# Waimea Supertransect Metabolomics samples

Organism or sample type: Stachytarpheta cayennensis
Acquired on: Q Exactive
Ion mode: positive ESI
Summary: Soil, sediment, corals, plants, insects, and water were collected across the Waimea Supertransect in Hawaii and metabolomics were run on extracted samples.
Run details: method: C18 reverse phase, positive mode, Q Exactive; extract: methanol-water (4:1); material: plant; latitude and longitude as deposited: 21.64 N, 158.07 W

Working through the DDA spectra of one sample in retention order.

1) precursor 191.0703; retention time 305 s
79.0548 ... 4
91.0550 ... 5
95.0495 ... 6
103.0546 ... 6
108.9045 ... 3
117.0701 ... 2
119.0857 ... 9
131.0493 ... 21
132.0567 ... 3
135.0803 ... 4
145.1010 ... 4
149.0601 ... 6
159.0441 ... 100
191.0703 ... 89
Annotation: Composition C11H11O3+; not identified further. Estimated probability 1.00.
Peaks: 91.0550 = C7H7+; 95.0495 = C6H7O+; 103.0546 = C8H7+; 119.0857 = C9H11+; 131.0493 = C9H7O+; 149.0601 = C9H9O2+; 159.0441 = C10H7O2+; 191.0703 = C11H11O3+ (precursor)

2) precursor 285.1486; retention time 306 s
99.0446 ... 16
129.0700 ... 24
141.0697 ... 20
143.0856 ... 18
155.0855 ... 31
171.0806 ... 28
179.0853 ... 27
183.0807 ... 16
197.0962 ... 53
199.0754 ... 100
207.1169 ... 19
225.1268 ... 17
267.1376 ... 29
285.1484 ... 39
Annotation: Composition C18H21O3+; not identified further. Estimated probability 1.00.
Peaks: 99.0446 = C5H7O2+; 129.0700 = C10H9+; 141.0697 = C11H9+; 143.0856 = C11H11+; 155.0855 = C12H11+; 171.0806 = C12H11O+; 179.0853 = C14H11+; 183.0807 = C13H11O+; 197.0962 = C14H13O+; 199.0754 = C13H11O2+; 207.1169 = C16H15+; 267.1376 = C18H19O2+; 285.1484 = C18H21O3+ (precursor)

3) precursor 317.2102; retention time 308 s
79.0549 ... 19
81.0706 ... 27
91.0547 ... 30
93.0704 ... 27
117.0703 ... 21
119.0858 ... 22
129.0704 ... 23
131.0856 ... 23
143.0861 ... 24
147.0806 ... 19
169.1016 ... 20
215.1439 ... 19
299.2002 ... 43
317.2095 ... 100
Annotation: No annotation.

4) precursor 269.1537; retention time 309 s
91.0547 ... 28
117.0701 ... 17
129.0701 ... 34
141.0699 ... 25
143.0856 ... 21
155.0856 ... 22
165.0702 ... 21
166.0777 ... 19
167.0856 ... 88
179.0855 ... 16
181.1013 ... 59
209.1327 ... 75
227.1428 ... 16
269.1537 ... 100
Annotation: Composition C18H21O2+; not identified further. Estimated probability 1.00.
Peaks: 91.0547 = C7H7+; 117.0701 = C9H9+; 129.0701 = C10H9+; 141.0699 = C11H9+; 143.0856 = C11H11+; 155.0856 = C12H11+; 165.0702 = C13H9+; 166.0777 = C13H10+•; 167.0856 = C13H11+; 179.0855 = C14H11+; 181.1013 = C14H13+; 209.1327 = C16H17+; 227.1428 = C16H19O+; 269.1537 = C18H21O2+ (precursor)

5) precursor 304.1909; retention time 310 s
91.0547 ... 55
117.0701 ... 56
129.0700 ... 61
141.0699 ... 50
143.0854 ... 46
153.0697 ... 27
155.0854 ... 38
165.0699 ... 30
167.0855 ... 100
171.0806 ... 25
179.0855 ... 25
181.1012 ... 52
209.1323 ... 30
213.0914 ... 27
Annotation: Ion C18H26NO3+, likely [M+NH4]+ of C18H22O3; structure open. Estimated probability 0.97.
Peaks: 91.0547 = C7H7+; 117.0701 = C9H9+; 129.0700 = C10H9+; 141.0699 = C11H9+; 143.0854 = C11H11+; 153.0697 = C12H9+; 155.0854 = C12H11+; 165.0699 = C13H9+; 167.0855 = C13H11+; 171.0806 = C12H11O+; 209.1323 = C16H17+

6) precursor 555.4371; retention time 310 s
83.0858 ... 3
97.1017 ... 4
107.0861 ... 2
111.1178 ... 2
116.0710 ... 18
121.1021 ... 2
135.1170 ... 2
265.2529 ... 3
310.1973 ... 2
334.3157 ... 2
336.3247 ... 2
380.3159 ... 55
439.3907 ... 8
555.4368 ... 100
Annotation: Composition C31H59N2O6+; not identified further. Class: Carboxylic acids and derivatives. Estimated probability 0.93.
Peaks: 83.0858 = C6H11+; 97.1017 = C7H13+; 116.0710 = C5H10NO2+; 265.2529 = C18H33O+; 380.3159 = C23H42NO3+; 439.3907 = C26H51N2O3+; 555.4368 = C31H59N2O6+ (precursor)

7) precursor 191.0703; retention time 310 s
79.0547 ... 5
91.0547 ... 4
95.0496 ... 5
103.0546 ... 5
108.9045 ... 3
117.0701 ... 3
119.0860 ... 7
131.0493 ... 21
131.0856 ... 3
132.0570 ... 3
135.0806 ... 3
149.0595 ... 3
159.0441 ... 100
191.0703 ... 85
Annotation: Composition C11H11O3+; not identified further. Estimated probability 1.00.
Peaks: 79.0547 = C6H7+; 95.0496 = C6H7O+; 103.0546 = C8H7+; 119.0860 = C9H11+; 131.0493 = C9H7O+; 159.0441 = C10H7O2+; 191.0703 = C11H11O3+ (precursor)

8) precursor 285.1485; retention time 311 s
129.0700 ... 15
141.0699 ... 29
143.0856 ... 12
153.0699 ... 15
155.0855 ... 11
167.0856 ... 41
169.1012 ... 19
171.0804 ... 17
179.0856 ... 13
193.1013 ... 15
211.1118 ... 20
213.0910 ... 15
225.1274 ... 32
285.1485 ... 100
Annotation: Composition C18H21O3+; not identified further. Estimated probability 0.97.
Peaks: 129.0700 = C10H9+; 141.0699 = C11H9+; 143.0856 = C11H11+; 153.0699 = C12H9+; 155.0855 = C12H11+; 167.0856 = C13H11+; 169.1012 = C13H13+; 171.0804 = C12H11O+; 179.0856 = C14H11+; 193.1013 = C15H13+; 211.1118 = C15H15O+; 213.0910 = C14H13O2+; 225.1274 = C16H17O+; 285.1485 = C18H21O3+ (precursor)

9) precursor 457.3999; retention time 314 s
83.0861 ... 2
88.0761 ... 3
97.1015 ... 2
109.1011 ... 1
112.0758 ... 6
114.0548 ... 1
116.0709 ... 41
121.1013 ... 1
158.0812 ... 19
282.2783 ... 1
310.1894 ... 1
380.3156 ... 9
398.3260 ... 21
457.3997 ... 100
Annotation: Composition C26H53N2O4+; not identified further. Estimated probability 0.99.
Peaks: 88.0761 = C4H10NO+; 97.1015 = C7H13+; 112.0758 = C6H10NO+; 116.0709 = C5H10NO2+; 158.0812 = C7H12NO3+; 380.3156 = C23H42NO3+; 398.3260 = C23H44NO4+; 457.3997 = C26H53N2O4+ (precursor)

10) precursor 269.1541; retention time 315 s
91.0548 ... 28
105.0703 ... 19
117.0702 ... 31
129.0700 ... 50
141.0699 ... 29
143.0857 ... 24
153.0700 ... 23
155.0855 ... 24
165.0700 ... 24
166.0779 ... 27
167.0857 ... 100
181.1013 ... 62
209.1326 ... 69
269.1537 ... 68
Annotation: Composition C18H21O2+; not identified further. Estimated probability 1.00.
Peaks: 91.0548 = C7H7+; 105.0703 = C8H9+; 117.0702 = C9H9+; 129.0700 = C10H9+; 141.0699 = C11H9+; 143.0857 = C11H11+; 153.0700 = C12H9+; 155.0855 = C12H11+; 165.0700 = C13H9+; 166.0779 = C13H10+•; 167.0857 = C13H11+; 181.1013 = C14H13+; 209.1326 = C16H17+; 269.1537 = C18H21O2+ (precursor)

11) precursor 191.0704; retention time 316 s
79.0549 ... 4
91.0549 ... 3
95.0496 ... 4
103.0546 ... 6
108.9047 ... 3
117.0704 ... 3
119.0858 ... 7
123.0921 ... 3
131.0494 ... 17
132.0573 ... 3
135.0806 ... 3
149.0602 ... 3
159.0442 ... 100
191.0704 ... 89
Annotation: Composition C11H11O3+; not identified further. Estimated probability 1.00.
Peaks: 79.0549 = C6H7+; 95.0496 = C6H7O+; 103.0546 = C8H7+; 119.0858 = C9H11+; 131.0494 = C9H7O+; 159.0442 = C10H7O2+; 191.0704 = C11H11O3+ (precursor)

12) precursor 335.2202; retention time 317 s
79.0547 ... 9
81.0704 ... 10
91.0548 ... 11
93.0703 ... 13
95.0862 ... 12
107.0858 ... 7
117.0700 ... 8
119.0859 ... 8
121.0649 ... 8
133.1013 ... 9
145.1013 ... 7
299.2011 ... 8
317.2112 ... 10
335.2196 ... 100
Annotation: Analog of 8-[3-oxo-2-[(E)-pent-2-enyl]cyclopenten-1-yl]octanoic acid (CCC=CCC1=C(CCCCCCCC(=O)O)CCC1=O); mass difference +42.0106, +C2H2O. 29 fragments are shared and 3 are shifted. Ion C20H31O4+, neutral C20H30O4. The link is tentative.
Peaks: 79.0547 = C6H7+; 81.0704 = C6H9+; 91.0548 = C7H7+; 93.0703 = C7H9+; 95.0862 = C7H11+; 107.0858 = C8H11+; 117.0700 = C9H9+; 119.0859 = C9H11+; 121.0649 = C8H9O+; 133.1013 = C10H13+; 145.1013 = C11H13+; 299.2011 = C20H27O2+; 317.2112 = C20H29O3+; 335.2196 = C20H31O4+ (precursor)
